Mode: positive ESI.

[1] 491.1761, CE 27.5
{85.0290, 9} C4H5O2+ | {91.0548, 23} C7H7+ | {119.0495, 28} C8H7O+ | {147.0441, 25} C9H7O2+ | {175.0392, 41} C10H7O3+ | {181.0501, 15} C9H9O4+ | {191.1430, 8} C13H19O+ | {205.0469, 6} | {207.0654, 100} C11H11O4+ | {329.0659, 35}
Result: Ion C21H31O13+, likely [M+H]+ of C21H30O13; structure open. Estimated probability 0.99.
Chance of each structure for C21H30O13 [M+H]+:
- COc1cc(C=CC(=O)OCC2OC(OCC(O)C(O)CO)C(O)C(O)C2O)cc(OC)c1O (in silico) (0.24)
- none of these (0.76)

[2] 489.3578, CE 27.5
{67.0551, 85} C5H7+ | {79.0549, 34} C6H7+ | {81.0706, 45} C6H9+ | {91.0548, 27} C7H7+ | {93.0705, 37} C7H9+ | {95.0861, 33} C7H11+ | {105.0703, 24} C8H9+ | {109.1016, 49} C8H13+ | {119.0859, 29} C9H11+ | {489.3584, 100} precursor
Result: The ion is C30H49O5+. Estimated probability 1.00.

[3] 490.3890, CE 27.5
{134.0601, 18} C8H8NO+ | {136.0758, 9} C8H10NO+ | {152.0706, 5} C8H10NO2+ | {176.1067, 3} C11H14NO+ | {178.0863, 8} C10H12NO2+ | {180.0657, 3} C9H10NO3+ | {206.0811, 14} C11H12NO3+ | {400.3573, 7} C27H46NO+ loss of C3H6O3 | {428.3518, 5} C28H46NO2+ loss of C2H6O2 | {490.3893, 100} precursor
Result: The ion is C30H52NO4+. Estimated probability 0.99.

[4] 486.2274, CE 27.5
{67.0551, 36} C5H7+ | {76.0223, 62} C2H6NS+ | {81.0706, 29} C6H9+ | {84.0451, 21} C4H6NO+ | {95.0862, 49} C7H11+ | {109.1017, 32} C8H13+ | {116.0169, 22} C4H6NOS+ | {162.0222, 44} C5H8NO3S+ | {179.0487, 100} | {179.1433, 37} C12H19O+
Result: Ion C22H36N3O7S+, likely [M+H]+ of C22H35N3O7S; structure open. Likely class: Carboxylic acids and derivatives. Estimated probability 0.90.
Chance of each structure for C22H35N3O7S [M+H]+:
- CCCCCCCC=CC=CC(=O)NC(CCC(=O)NC(CS)C(=O)NCC(=O)O)C(=O)O (in silico) (0.11)
- CCCCCC=CC=CC(CC=O)SCC(NC(=O)CCC(N)C(=O)O)C(=O)NCC(=O)O (in silico) (0.03)
- none of these (0.86)

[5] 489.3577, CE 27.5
{67.0551, 32} C5H7+ | {69.0707, 18} C5H9+ | {81.0706, 27} C6H9+ | {93.0705, 19} C7H9+ | {95.0861, 40} C7H11+ | {107.0860, 37} C8H11+ | {109.1016, 42} C8H13+ | {125.0964, 40} C8H13O+ | {171.1018, 58} C9H15O3+ | {489.3582, 100} precursor
Result: The ion is C30H49O5+. Estimated probability 0.99.

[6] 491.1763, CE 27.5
{70.0657, 5} | {85.0291, 4} C4H5O2+ | {89.0393, 7} C7H5+ | {91.0549, 6} C7H7+ | {117.0339, 21} C8H5O+ | {131.0491, 4} C9H7O+ | {145.0285, 54} C9H5O2+ | {149.0598, 8} C9H9O2+ | {177.0547, 100} C10H9O3+ | {329.0659, 14}
Result: Ion C21H31O13+, likely [M+H]+ of C21H30O13; structure open. Likely class: Fatty Acyls. Estimated probability 0.95.
Chance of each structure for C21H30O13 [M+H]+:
- COc1cc(C=CC(=O)OCC2OC(OCC(O)C(O)C(O)CO)C(O)C(O)C2O)ccc1O (in silico) (0.20)
- none of these (0.80)

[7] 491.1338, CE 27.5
{153.0183, 39} C7H5O4+ | {162.0677, 17} C10H10O2+• | {213.0548, 15} C13H9O3+ | {241.0496, 27} C14H9O4+ | {255.0653, 13} C15H11O4+ | {286.0468, 12} C15H10O6+• | {314.0783, 19} C17H14O6+• | {329.0658, 39} C17H13O7+ loss of C10H10O2 | {459.1077, 100} C26H19O8+ loss of CH4O | {491.1339, 37} precursor
Result: Ion formula probably C27H23O9+. Estimated probability 0.63.

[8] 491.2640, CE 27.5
{55.0551, 33} C4H7+ | {67.0551, 22} C5H7+ | {79.0549, 21} C6H7+ | {81.0706, 24} C6H9+ | {97.1017, 30} C7H13+ | {125.0964, 25} C8H13O+ | {165.0912, 100} C10H13O2+ | {189.1120, 18} C9H17O4+ | {219.1380, 25} C14H19O2+ | {491.2567, 30}
Result: The ion is C27H39O8+. Estimated probability 0.93.

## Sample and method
Source given for the study: Phyllostachys edulis
Instrument: Q Exactive
Study: Reference metabolome of Phyllostachys edulis, several tissues, redundant spectra removed
